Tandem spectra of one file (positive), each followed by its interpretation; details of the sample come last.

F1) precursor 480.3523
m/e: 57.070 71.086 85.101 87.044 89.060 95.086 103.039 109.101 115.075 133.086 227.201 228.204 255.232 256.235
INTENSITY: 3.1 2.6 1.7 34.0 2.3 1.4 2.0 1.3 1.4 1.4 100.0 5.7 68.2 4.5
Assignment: Likely formula C24H46O8 ([M+NH4]+, ion C24H50NO8+). Class: Fatty Acyls. (p = 0.96). Retention 7.3 min.
Fragment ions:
87.044 C4H7O2+
227.201 C14H27O2+
255.232 C16H31O2+
Possible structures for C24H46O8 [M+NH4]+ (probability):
CCCCCCCCCCCC(=O)OCCOCCOCCOCCOCCOC(C)=O (0.44)
CCCCCCCCCCCC(=O)OCCOCCOCCOCCOCCC(=O)OC (0.15)
CCCCCCCCCCCCCC(=O)OCCOCCOCCOCCOCC(=O)O (in silico) (0.03)
other (0.38)

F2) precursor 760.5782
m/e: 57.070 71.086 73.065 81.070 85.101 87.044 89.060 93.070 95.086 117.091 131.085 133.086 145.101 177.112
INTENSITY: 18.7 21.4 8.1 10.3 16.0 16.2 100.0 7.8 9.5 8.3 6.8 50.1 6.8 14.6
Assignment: Likely formula C38H78O13 ([M+NH4]+, ion C38H82NO13+). Class: Organooxygen compounds. (p = 0.94). Retention 7.6 min.
Fragment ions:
57.070 C4H9+
71.086 C5H11+
73.065 C4H9O+
81.070 C6H9+
85.101 C6H13+
87.044 C4H7O2+
89.060 C4H9O2+
93.070 C7H9+
95.086 C7H11+
117.091 C6H13O2+
131.085 C10H11+
145.101 C11H13+
177.112 C8H17O4+
Possible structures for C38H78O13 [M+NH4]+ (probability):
CCCCCCCCCCCCCCOCCOCCOCCOCCOCCOCCOCCOCCOCCOCCOCCOCCO (0.52)
other (0.48)

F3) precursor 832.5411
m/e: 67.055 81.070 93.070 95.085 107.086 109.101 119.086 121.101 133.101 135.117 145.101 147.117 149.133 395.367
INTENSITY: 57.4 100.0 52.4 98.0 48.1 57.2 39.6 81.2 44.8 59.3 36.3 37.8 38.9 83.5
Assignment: Level 3: related to the [M+NH4]+ ion of 26-(Hexopyranosyloxy)-1,21-dihydroxy-9,19-cyclolanost-24-en-3-yl hexopyranoside, CC(=CCCC(CO)C1CCC2(C)C3CCC4C(C)(C)C(OC5OC(CO)C(O)C(O)C5O)CC(O)C45CC35CCC12C)COC1OC(CO)C(O)C(O)C1O, with +CH4 (+16.0313 Da). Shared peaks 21, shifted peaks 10. Ion C43H78NO14+, neutral C43H74O14. Treat the relationship as a lead only. Retention 8.3 min.
Fragment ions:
67.055 C5H7+
81.070 C6H9+
93.070 C7H9+
95.085 C7H11+
107.086 C8H11+
109.101 C8H13+
119.086 C9H11+
121.101 C9H13+
135.117 C10H15+
145.101 C11H13+
147.117 C11H15+
149.133 C11H17+

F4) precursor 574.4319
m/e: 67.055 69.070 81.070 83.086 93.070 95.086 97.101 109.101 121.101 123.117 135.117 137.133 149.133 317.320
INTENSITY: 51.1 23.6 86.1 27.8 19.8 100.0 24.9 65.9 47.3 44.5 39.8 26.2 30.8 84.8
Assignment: Likely formula C31H56O8 ([M+NH4]+, ion C31H60NO8+). (p = 0.99). Retention 8.7 min.
Fragment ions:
67.055 C5H7+
69.070 C5H9+
81.070 C6H9+
83.086 C6H11+
93.070 C7H9+
95.086 C7H11+
97.101 C7H13+
109.101 C8H13+
121.101 C9H13+
123.117 C9H15+
135.117 C10H15+
137.133 C10H17+
149.133 C11H17+
317.320 C23H41+

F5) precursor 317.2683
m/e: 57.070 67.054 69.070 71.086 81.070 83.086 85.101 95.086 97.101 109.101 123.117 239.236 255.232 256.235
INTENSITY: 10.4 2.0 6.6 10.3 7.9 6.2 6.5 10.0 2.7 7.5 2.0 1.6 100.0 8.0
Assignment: Likely formula C18H36O4 ([M+H]+, ion C18H37O4+). (p = 0.99). Retention 7.4 min.
Fragment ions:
57.070 C4H9+
69.070 C5H9+
71.086 C5H11+
81.070 C6H9+
83.086 C6H11+
85.101 C6H13+
95.086 C7H11+
109.101 C8H13+
255.232 C16H31O2+ (C2H6O2 lost)
Possible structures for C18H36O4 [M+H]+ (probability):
2-(2-hydroxyethoxy)ethyl tetradecanoate, CCCCCCCCCCCCCC(=O)OCCOCCO (0.26)
other (0.74)

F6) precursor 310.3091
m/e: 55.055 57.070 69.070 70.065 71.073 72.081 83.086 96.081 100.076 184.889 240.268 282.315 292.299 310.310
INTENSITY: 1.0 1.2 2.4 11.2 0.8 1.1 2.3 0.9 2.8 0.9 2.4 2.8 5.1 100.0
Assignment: Best ion formula, uncertain: C20H40NO+. (p = 0.76). Retention 9.1 min.
Fragment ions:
55.055 C4H7+
57.070 C4H9+
69.070 C5H9+
70.065 C4H8N+
72.081 C4H10N+
83.086 C6H11+
96.081 C6H10N+
100.076 C5H10NO+
240.268 C16H34N+ (C4H6O lost)
282.315 C19H40N+ (CO lost)
292.299 C20H38N+ (H2O lost)
310.310 C20H40NO+ precursor

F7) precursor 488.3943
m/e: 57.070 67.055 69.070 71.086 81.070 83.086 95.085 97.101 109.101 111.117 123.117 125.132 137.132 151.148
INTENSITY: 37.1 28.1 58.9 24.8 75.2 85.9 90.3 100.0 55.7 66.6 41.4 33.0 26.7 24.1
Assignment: Likely formula C27H50O6 ([M+NH4]+, ion C27H54NO6+). (p = 0.98). Retention 8.7 min.
Fragment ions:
57.070 C4H9+
67.055 C5H7+
69.070 C5H9+
71.086 C5H11+
81.070 C6H9+
83.086 C6H11+
95.085 C7H11+
97.101 C7H13+
109.101 C8H13+
111.117 C8H15+
123.117 C9H15+
125.132 C9H17+
137.132 C10H17+
151.148 C11H19+

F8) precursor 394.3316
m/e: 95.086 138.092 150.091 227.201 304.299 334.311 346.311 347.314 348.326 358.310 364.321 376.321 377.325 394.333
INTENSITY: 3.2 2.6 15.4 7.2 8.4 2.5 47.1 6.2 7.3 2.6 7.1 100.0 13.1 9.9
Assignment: Ion formula C24H44NO3+; adduct and structure open. (p = 0.99). Retention 8.2 min.
Fragment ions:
150.091 C9H12NO+
227.201 C14H27O2+
304.299 C21H38N+ (C3H6O3 lost)
346.311 C23H40NO+ (CH4O2 lost)
348.326 C23H42NO+ (CH2O2 lost)
364.321 C23H42NO2+ (CH2O lost)
376.321 C24H42NO2+ (H2O lost)
394.333 C24H44NO3+ precursor

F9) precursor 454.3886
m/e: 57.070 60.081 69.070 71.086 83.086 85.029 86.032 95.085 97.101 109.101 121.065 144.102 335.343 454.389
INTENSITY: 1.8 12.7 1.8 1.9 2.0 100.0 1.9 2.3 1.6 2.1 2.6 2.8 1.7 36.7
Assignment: CAR 20:1, C27H51NO4, [M+H]+; acylcarnitine by its class-specific fragments. The chain is known only by its carbons and double bonds. Retention 8.2 min.
Fragment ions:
60.081 C3H10N+
85.029 C4H5O2+
454.389 C27H52NO4+ precursor

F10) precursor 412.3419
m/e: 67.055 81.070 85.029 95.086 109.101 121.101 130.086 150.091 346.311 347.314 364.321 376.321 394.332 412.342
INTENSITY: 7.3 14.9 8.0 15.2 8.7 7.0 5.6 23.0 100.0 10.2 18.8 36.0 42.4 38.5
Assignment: Ion formula C24H46NO4+; adduct and structure open. (p = 0.99). Retention 7.2 min.
Fragment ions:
67.055 C5H7+
81.070 C6H9+
85.029 C4H5O2+
95.086 C7H11+
109.101 C8H13+
121.101 C9H13+
130.086 C6H12NO2+
150.091 C9H12NO+
346.311 C23H40NO+ (CH6O3 lost)
364.321 C23H42NO2+ (CH4O2 lost)
376.321 C24H42NO2+ (2 H2O lost)
394.332 C24H44NO3+ (H2O lost)
412.342 C24H46NO4+ precursor

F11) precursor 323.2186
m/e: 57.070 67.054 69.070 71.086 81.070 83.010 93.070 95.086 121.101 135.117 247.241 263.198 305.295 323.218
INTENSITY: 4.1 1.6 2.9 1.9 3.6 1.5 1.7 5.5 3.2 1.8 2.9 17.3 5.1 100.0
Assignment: Likely formula C17H32O4 ([M+Na]+, ion C17H32NaO4+). (p = 0.91). Retention 7.2 min.
Fragment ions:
57.070 C4H9+
67.054 C5H7+
69.070 C5H9+
71.086 C5H11+
81.070 C6H9+
83.010 C2H4NaO2+
93.070 C7H9+
95.086 C7H11+
121.101 C9H13+
135.117 C10H15+
263.198 C15H28NaO2+ (C2H4O2 lost)
323.218 C17H32NaO4+ precursor

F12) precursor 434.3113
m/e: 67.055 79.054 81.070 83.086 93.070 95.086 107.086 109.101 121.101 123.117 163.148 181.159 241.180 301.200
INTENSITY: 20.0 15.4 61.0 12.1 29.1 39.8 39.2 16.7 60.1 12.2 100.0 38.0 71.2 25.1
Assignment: Likely formula C22H40O7 ([M+NH4]+, ion C22H44NO7+). (p = 0.98). Retention 6.9 min.
Fragment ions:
67.055 C5H7+
79.054 C6H7+
81.070 C6H9+
83.086 C6H11+
93.070 C7H9+
95.086 C7H11+
107.086 C8H11+
109.101 C8H13+
121.101 C9H13+
123.117 C9H15+
163.148 C12H19+
181.159 C12H21O+
241.180 C14H25O3+
301.200 C16H29O5+

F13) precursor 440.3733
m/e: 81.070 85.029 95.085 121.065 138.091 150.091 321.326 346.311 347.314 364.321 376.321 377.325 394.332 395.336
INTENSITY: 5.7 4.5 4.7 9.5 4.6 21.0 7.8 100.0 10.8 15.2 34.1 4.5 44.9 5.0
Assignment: Ion formula C26H50NO4+; adduct and structure open. (p = 0.98). Retention 8.2 min.
Fragment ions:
81.070 C6H9+
85.029 C4H5O2+
95.085 C7H11+
121.065 C8H9O+
138.091 C8H12NO+
150.091 C9H12NO+
346.311 C23H40NO+ (C3H10O3 lost)
364.321 C23H42NO2+ (C3H8O2 lost)
376.321 C24H42NO2+ (C2H8O2 lost)
394.332 C24H44NO3+ (C2H6O lost)

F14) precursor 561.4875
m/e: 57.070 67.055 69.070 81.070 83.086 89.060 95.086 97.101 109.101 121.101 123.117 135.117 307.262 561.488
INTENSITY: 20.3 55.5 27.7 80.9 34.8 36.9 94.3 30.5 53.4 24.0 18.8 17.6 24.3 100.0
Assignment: Ion formula C36H65O4+; adduct and structure open. (p = 1.00). Retention 7.8 min.
Fragment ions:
57.070 C4H9+
67.055 C5H7+
69.070 C5H9+
81.070 C6H9+
83.086 C6H11+
95.086 C7H11+
97.101 C7H13+
109.101 C8H13+
121.101 C9H13+
123.117 C9H15+
135.117 C10H15+
307.262 C20H35O2+
561.488 C36H65O4+ precursor

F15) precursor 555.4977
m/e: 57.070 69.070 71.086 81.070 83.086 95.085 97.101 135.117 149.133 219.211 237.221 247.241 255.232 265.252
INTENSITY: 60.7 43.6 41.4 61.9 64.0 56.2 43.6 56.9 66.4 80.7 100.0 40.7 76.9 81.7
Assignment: Likely formula C34H66O5 ([M+H]+, ion C34H67O5+). (p = 0.94). Retention 9.5 min.
Fragment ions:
57.070 C4H9+
69.070 C5H9+
71.086 C5H11+
81.070 C6H9+
83.086 C6H11+
95.085 C7H11+
97.101 C7H13+
135.117 C10H15+
149.133 C11H17+
219.211 C16H27+
237.221 C16H29O+
247.241 C18H31+
255.232 C16H31O2+
265.252 C18H33O+

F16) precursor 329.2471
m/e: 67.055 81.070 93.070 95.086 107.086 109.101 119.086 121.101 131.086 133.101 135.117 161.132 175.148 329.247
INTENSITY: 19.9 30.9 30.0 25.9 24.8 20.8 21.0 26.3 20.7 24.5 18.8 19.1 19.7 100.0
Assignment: Ion formula C22H33O2+; adduct and structure open. Class: Fatty Acyls. (p = 1.00). Retention 7.6 min.
Fragment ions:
67.055 C5H7+
81.070 C6H9+
93.070 C7H9+
95.086 C7H11+
107.086 C8H11+
109.101 C8H13+
119.086 C9H11+
121.101 C9H13+
131.086 C10H11+
135.117 C10H15+
161.132 C12H17+
175.148 C13H19+
329.247 C22H33O2+ precursor

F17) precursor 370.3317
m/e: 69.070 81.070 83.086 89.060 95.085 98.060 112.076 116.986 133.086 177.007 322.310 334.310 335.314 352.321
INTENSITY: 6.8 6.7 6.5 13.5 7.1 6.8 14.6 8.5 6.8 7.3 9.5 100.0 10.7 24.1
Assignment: Likely formula C22H43NO3 ([M+H]+, ion C22H44NO3+). (p = 0.95). Retention 7.0 min.
Fragment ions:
69.070 C5H9+
81.070 C6H9+
83.086 C6H11+
95.085 C7H11+
98.060 C5H8NO+
112.076 C6H10NO+
322.310 C21H40NO+ (CH4O2 lost)
334.310 C22H40NO+ (2 H2O lost)
352.321 C22H42NO2+ (H2O lost)

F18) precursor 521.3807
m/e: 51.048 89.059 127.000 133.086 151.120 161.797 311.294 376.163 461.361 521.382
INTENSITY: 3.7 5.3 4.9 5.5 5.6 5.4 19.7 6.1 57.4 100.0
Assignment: Likely formula C29H54O6 ([M+Na]+, ion C29H54NaO6+). (p = 0.93). Retention 9.1 min.
Fragment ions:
127.000 C3H4NaO4+
311.294 C20H39O2+
521.382 C29H54NaO6+ precursor

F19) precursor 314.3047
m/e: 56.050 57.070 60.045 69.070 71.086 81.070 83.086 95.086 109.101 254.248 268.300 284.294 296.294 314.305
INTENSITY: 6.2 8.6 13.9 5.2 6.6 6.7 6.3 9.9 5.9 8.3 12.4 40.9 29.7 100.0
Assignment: Ion formula C19H40NO2+; adduct and structure open. (p = 1.00). Retention 7.1 min.
Fragment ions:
56.050 C3H6N+
57.070 C4H9+
60.045 C2H6NO+
69.070 C5H9+
71.086 C5H11+
81.070 C6H9+
83.086 C6H11+
95.086 C7H11+
109.101 C8H13+
254.248 C16H32NO+ (C3H8O lost)
268.300 C18H38N+ (CH2O2 lost)
284.294 C18H38NO+ (CH2O lost)
296.294 C19H38NO+ (H2O lost)
314.305 C19H40NO2+ precursor
Possible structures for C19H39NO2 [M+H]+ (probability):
2-amino-1-hydroxynonadecan-3-one, CCCCCCCCCCCCCCCCC(=O)C(N)CO (0.10)
other (0.90)

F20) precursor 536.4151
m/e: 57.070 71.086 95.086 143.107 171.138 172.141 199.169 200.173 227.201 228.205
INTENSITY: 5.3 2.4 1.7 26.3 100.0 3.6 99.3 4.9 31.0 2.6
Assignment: Ion formula C28H58NO8+; adduct and structure open. (p = 0.99). Retention 8.3 min.
Fragment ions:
57.070 C4H9+
143.107 C8H15O2+
171.138 C10H19O2+
199.169 C12H23O2+
227.201 C14H27O2+

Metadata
Organism: Homo sapiens
Mass spectrometer: Q Exactive
Study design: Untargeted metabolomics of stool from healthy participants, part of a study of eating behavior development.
Clinical group: healthy
Material: stool
Method: C18 RP-UHPLC, Q Exactive, positive mode
Extract: ethanol-water (9:1)
Project: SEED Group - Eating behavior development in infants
Keywords: Metabolomics
